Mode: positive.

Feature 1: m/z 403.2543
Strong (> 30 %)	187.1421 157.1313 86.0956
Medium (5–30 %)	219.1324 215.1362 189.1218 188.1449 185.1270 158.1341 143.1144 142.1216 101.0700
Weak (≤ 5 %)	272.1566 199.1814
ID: Ion C18H35N4O6+, likely [M+H]+ of C18H34N4O6; structure open. (p = 0.97). tR 3.1 min.
Peak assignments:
- 219.1324 C9H19N2O4+ loss of C9H16N2O2
- 215.1362 C10H19N2O3+ loss of C8H16N2O3
- 189.1218 C8H17N2O3+
- 187.1421 C9H19N2O2+
- 185.1270 C9H17N2O2+
- 157.1313 C8H17N2O+
- 143.1144 C7H15N2O+
- 142.1216 C8H16NO+
- 101.0700 C4H9N2O+
- 86.0956 C5H12N+

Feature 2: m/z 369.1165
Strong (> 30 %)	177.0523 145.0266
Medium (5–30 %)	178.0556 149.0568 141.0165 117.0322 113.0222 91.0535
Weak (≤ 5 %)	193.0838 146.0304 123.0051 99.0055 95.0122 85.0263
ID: Tentative: 4-Feruloylquinic acid (C17H20O9, [M+H]+), COc1cc(C=CC(=O)OC2C(O)CC(O)(C(=O)O)CC2O)ccc1O, or a close isomer. The spectrum does not separate it from 3-O-Feruloylquinic acid (COc1cc(C=CC(=O)OC2CC(O)(C(=O)O)CC(O)C2O)ccc1O). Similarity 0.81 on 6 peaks. tR 3.4 min.
Peak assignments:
- 177.0523 C10H9O3+ loss of C7H12O6
- 149.0568 C9H9O2+
- 145.0266 C9H5O2+
- 117.0322 C8H5O+

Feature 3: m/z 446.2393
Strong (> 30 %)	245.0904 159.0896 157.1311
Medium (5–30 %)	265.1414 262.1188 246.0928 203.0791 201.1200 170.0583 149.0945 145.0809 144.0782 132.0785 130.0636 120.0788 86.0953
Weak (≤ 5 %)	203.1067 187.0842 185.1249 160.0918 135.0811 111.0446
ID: Ion C22H32N5O5+, likely [M+H]+ of C22H31N5O5; structure open. Likely class: Polypeptides. (p = 0.99). tR 3.7 min.
Peak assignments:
- 203.0791 C11H11N2O2+
- 201.1200 C9H17N2O3+
- 187.0842 C11H11N2O+
- 170.0583 C11H8NO+
- 159.0896 C10H11N2+
- 157.1311 C8H17N2O+
- 149.0945 C10H13O+
- 144.0782 C10H10N+
- 132.0785 C9H10N+
- 130.0636 C9H8N+
- 120.0788 C8H10N+
- 86.0953 C5H12N+
Candidates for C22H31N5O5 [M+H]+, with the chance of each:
- CC(C)CC(NC(=O)C(C)N)C(=O)NC(Cc1c[nH]c2ccccc12)C(=O)NCC(=O)O (in silico) 7%
- CCC(C)C(NC(=O)C(C)N)C(=O)NC(Cc1c[nH]c2ccccc12)C(=O)NCC(=O)O (in silico) 3%
- something else 90%

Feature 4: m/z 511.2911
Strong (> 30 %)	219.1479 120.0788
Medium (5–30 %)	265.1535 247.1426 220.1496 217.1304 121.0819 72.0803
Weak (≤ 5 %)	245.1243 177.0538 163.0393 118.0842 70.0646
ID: Ion formula C28H39N4O5+; adduct and structure open. (p = 1.00). tR 4.4 min.
Peak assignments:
- 219.1479 C13H19N2O+
- 217.1304 C13H17N2O+
- 120.0788 C8H10N+
- 72.0803 C4H10N+

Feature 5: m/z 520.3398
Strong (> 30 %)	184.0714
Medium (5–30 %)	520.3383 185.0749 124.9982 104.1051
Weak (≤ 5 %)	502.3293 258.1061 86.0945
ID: lysophosphatidylcholine; LPC 18:2; C26H50NO7P; [M+H]+. tR 6.8 min.
Peak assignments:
- 520.3383 C26H51NO7P+ (precursor)
- 124.9982 C2H6O4P+
- 104.1051 C5H14NO+

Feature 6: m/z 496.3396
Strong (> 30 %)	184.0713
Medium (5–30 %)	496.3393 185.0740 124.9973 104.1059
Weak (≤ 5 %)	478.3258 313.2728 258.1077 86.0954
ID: Level 3: LPC 16:0 | C24H50NO7P | [M+H]+. tR 7.1 min.
Peak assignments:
- 496.3393 C24H51NO7P+ (precursor)
- 184.0713 C5H15NO4P+
- 124.9973 C2H6O4P+
- 104.1059 C5H14NO+

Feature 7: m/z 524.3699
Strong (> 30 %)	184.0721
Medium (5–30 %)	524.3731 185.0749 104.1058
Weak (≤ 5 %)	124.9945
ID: Ion formula C26H55NO7P+; adduct and structure open. Likely class: Glycerophospholipids. (p = 1.00). tR 7.7 min.
Peak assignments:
- 104.1058 C5H14NO+

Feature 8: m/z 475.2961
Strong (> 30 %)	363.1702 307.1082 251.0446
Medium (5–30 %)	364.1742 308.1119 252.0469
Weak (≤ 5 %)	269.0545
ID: Ion C28H44O4P+, likely [M+H]+ of C28H43O4P; structure open. Likely class: Organic phosphoric acids and derivatives. (p = 0.90). tR 8.2 min.
Peak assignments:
- 363.1702 C20H28O4P+ loss of C8H16
- 307.1082 C16H20O4P+ loss of C12H24
Candidates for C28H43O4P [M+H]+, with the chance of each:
- bis(2,4-ditert-butylphenyl) hydrogen phosphate, CC(C)(C)c1ccc(OP(=O)(O)Oc2ccc(C(C)(C)C)cc2C(C)(C)C)c(C(C)(C)C)c1 30%
- bis(2,6-ditert-butylphenyl) hydrogen phosphate, CC(C)(C)c1cccc(C(C)(C)C)c1OP(=O)(O)Oc1c(C(C)(C)C)cccc1C(C)(C)C 7%
- CC(C)(C)CC(C)(C)c1ccc(OP(=O)(O)Oc2ccc(C(C)(C)CC(C)(C)C)cc2)cc1 4%
- bis(3,5-ditert-butylphenyl) hydrogen phosphate, CC(C)(C)c1cc(OP(=O)(O)Oc2cc(C(C)(C)C)cc(C(C)(C)C)c2)cc(C(C)(C)C)c1 3%
- something else 56%

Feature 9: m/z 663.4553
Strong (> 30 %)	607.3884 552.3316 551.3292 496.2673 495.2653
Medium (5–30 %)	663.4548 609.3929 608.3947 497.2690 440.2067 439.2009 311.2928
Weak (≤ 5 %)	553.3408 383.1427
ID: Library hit: Tris(2,4-di-tert-butylphenyl)phosphate; C42H63O4P; [M+H]+; CC(C)(C)c1ccc(OP(=O)(Oc2ccc(C(C)(C)C)cc2C(C)(C)C)Oc2ccc(C(C)(C)C)cc2C(C)(C)C)c(C(C)(C)C)c1. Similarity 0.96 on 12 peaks. tR 11.8 min.
Peak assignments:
- 607.3884 C38H56O4P+ loss of C4H8
- 553.3408 C34H50O4P+ loss of C8H14
- 495.2653 C30H40O4P+ loss of C12H24
- 439.2009 C26H32O4P+

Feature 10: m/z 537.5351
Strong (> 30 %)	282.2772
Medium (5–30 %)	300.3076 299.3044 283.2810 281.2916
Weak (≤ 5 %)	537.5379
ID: Ion C34H69N2O2+, likely [M+H]+ of C34H68N2O2; structure open. Likely class: Fatty Acyls. (p = 0.97). tR 12.0 min.
Peak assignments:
- 299.3044 C18H39N2O+
- 282.2772 C18H36NO+
- 281.2916 C18H37N2+
Candidates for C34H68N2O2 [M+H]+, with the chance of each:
- N-[2-(hexadecanoylamino)ethyl]hexadecanamide, CCCCCCCCCCCCCCCC(=O)NCCNC(=O)CCCCCCCCCCCCCCC 56%
- something else 44%

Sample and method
Source given for the study: food metagenome
Mass spectrometer: maXis
Run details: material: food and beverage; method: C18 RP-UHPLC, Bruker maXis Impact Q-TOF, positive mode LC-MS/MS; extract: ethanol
Data set: Global Foodomics dataset 3500
Tags: food
